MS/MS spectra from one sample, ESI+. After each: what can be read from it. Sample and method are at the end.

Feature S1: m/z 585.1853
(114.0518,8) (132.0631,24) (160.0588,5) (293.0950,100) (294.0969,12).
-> The ion is C20H33N4O16+. Likely class: Carboxylic acids and derivatives. Confidence 0.98. It comes off at 67 s.

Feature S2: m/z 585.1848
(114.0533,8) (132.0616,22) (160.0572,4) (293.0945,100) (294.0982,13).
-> The ion is C20H33N4O16+. Likely class: Carboxylic acids and derivatives. Confidence 0.98. It comes off at 99 s.

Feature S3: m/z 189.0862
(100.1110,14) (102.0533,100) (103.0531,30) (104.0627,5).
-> The ion is C7H13N2O4+. Confidence 0.91. It comes off at 111 s.
Structure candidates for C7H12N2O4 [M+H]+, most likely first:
- Aceglutamide, CC(=O)NC(CCC(N)=O)C(=O)O, p=0.18
- other, p=0.82
Assigned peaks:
- m/z 102.0533 C4H8NO2+ (C3H5NO2 lost)

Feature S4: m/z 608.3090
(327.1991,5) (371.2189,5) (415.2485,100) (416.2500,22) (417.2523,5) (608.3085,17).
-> The ion is C24H50NO16+. Confidence 0.95. It comes off at 249 s.
Assigned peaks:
- m/z 327.1991 C14H31O8+
- m/z 415.2485 C18H39O10+
- m/z 608.3085 C24H50NO16+ precursor

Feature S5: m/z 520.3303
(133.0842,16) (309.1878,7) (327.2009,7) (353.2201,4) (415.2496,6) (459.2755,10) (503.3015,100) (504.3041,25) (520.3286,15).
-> The ion is C22H50NO12+. Likely class: Organooxygen compounds. Confidence 1.00. It comes off at 309 s.
Assigned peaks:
- m/z 133.0842 C6H13O3+
- m/z 327.2009 C14H31O8+
- m/z 415.2496 C18H39O10+
- m/z 459.2755 C20H43O11+ (C2H7NO lost)
- m/z 503.3015 C22H47O12+ (NH3 lost)
- m/z 520.3286 C22H50NO12+ precursor

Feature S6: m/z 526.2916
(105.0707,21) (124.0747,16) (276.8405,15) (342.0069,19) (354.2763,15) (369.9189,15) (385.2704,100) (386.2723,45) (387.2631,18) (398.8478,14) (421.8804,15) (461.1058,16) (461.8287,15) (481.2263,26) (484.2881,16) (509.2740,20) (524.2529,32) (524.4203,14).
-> lysophosphatidylethanolamine; LPE 22:6; C27H44NO7P; [M+H]+. Double-bond position and branching are not determined. It comes off at 871 s.
Assigned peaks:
- m/z 105.0707 C8H9+
- m/z 124.0747 C7H10NO+
- m/z 387.2631 C21H40O4P+

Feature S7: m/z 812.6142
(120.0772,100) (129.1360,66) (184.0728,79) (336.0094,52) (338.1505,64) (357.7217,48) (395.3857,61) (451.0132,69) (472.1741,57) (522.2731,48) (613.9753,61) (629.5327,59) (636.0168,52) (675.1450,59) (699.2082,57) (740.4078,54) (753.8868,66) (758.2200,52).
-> phosphatidylcholine; PC 38:3; C46H86NO8P; [M+H]+. It comes off at 889 s.
Assigned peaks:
- m/z 184.0728 C5H15NO4P+
- m/z 395.3857 C26H51O2+

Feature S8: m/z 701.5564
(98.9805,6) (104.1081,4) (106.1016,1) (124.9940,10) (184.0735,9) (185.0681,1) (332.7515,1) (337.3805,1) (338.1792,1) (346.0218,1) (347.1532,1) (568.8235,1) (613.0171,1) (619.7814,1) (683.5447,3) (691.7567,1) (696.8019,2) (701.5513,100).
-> Level 3: SM 34:2;O2 | C39H77N2O6P | [M+H]+. It comes off at 909 s.
Assigned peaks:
- m/z 104.1081 C5H14NO+
- m/z 185.0681 C4H14N2O4P+
- m/z 337.3805 C24H49+
- m/z 683.5447 C39H76N2O5P+ (H2O lost)
- m/z 701.5513 C39H78N2O6P+ precursor

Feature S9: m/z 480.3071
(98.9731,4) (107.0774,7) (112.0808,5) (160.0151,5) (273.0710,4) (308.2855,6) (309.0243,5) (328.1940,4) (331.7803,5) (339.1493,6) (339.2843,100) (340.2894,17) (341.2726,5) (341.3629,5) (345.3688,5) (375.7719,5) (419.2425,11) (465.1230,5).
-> Lipid: LPE 18:1 (C23H46NO7P, [M+H]+). It comes off at 932 s.
Assigned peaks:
- m/z 160.0151 C5H7NO3P+

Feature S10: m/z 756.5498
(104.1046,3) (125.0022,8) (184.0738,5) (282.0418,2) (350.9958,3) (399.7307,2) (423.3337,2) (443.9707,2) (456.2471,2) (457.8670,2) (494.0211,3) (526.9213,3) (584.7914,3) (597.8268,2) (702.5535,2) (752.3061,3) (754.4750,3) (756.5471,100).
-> Lipid: PC 34:3 (C42H78NO8P, [M+H]+). It comes off at 1052 s.
Assigned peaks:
- m/z 456.2471 C23H39NO6P+
- m/z 756.5471 C42H79NO8P+ precursor

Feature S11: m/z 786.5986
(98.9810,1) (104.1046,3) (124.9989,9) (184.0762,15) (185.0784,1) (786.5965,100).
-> The ion is C44H85NO8P+. Confidence 1.00. It comes off at 1077 s.
Assigned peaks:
- m/z 124.9989 C2H6O4P+
- m/z 184.0762 C12H10NO+
- m/z 786.5965 C44H85NO8P+ precursor

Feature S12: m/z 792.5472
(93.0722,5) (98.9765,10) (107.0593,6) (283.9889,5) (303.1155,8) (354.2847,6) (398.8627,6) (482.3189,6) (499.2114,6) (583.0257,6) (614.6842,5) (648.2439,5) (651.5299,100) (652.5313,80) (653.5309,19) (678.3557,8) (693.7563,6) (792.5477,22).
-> Fragments are those of a phosphatidylethanolamine. Mass fits PE 40:6, C45H78NO8P, as [M+H]+. It comes off at 1111 s.
Assigned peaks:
- m/z 482.3189 C23H49NO7P+
- m/z 792.5477 C45H79NO8P+ precursor

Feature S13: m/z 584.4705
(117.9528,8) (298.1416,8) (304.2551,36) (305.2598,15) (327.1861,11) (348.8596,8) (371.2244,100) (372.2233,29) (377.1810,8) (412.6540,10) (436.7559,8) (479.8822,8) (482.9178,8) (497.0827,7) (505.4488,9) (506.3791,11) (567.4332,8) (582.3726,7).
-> Unknown. It comes off at 1143 s.

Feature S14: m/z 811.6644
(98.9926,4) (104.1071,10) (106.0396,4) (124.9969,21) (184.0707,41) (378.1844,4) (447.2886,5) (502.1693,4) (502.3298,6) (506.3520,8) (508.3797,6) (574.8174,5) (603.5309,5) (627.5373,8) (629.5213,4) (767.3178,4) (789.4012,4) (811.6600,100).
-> Level 3: SM 42:3;O2 | C47H91N2O6P | [M+H]+. It comes off at 1167 s.
Assigned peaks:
- m/z 104.1071 C5H14NO+
- m/z 124.9969 C4HN2O3+
- m/z 447.2886 C23H44O6P+
- m/z 502.3298 C26H49NO6P+
- m/z 629.5213 C37H74O5P+
- m/z 811.6600 C47H92N2O6P+ precursor

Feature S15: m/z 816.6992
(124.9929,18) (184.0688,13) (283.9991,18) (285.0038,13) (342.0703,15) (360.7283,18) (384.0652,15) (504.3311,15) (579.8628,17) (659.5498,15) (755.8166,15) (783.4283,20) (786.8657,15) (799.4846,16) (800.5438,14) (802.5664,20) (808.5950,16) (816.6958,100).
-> Not annotated. It comes off at 1176 s.

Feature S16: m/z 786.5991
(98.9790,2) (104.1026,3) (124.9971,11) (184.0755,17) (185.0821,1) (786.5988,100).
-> The ion is C44H85NO8P+. Confidence 1.00. It comes off at 1188 s.
Assigned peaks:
- m/z 184.0755 C12H10NO+
- m/z 786.5988 C44H85NO8P+ precursor

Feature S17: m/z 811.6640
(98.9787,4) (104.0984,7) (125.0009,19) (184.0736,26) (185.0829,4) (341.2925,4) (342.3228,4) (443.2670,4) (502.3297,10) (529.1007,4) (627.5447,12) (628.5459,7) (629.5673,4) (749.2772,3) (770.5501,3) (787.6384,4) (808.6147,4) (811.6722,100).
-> Fragments are those of a sphingomyelin. Mass fits SM 42:3;O2, C47H91N2O6P, as [M+H]+. It comes off at 1200 s.
Assigned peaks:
- m/z 125.0009 C2H6O4P+
- m/z 502.3297 C26H49NO6P+
- m/z 627.5447 C38H76O4P+
- m/z 811.6722 C47H92N2O6P+ precursor

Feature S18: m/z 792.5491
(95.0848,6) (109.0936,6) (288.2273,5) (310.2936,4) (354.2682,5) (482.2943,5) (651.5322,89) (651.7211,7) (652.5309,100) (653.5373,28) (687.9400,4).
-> [M+H]+ of PE 40:6, C45H78NO8P (rule-based lipid annotation). It comes off at 1201 s.
Assigned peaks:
- m/z 95.0848 C7H11+
- m/z 651.5322 C43H71O4+

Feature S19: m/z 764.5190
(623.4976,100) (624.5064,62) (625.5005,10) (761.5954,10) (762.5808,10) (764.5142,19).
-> [M+H]+ of PE 38:6, C43H74NO8P (rule-based lipid annotation). It comes off at 1252 s.
Assigned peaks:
- m/z 624.5064 C37H71NO4P+
- m/z 764.5142 C43H75NO8P+ precursor

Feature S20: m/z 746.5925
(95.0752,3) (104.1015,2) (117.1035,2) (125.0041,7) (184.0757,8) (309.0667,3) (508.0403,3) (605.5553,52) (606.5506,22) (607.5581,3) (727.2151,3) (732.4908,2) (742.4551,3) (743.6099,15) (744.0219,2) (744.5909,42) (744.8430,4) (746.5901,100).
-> No annotation. It comes off at 1324 s.

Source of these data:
Source: Homo sapiens
MS platform: micrOTOF-Q II
Study design: Hospitalized patients with moderate or severe COVID-19 were enrolled in a randomized trial of chloroquine plus placebo versus chloroquine plus colchicine. Blood samples were profiled by LC-MS metabolomics to describe the clinical profile and systemic inflammation.
Method: reverse phase C18, ESI positive, micrOTOF-Q II
Clinical group: COVID-19 (SARS-CoV-2), hospitalized
Extract: acetonitrile-methanol (1:1)
Material: blood
Project: Randomized clinical trial for the treatment of moderate to severe cases of the disease caused by the new coronavirus-2019 with chloroquine and placebo versus chloroquine and colchicine
Accession: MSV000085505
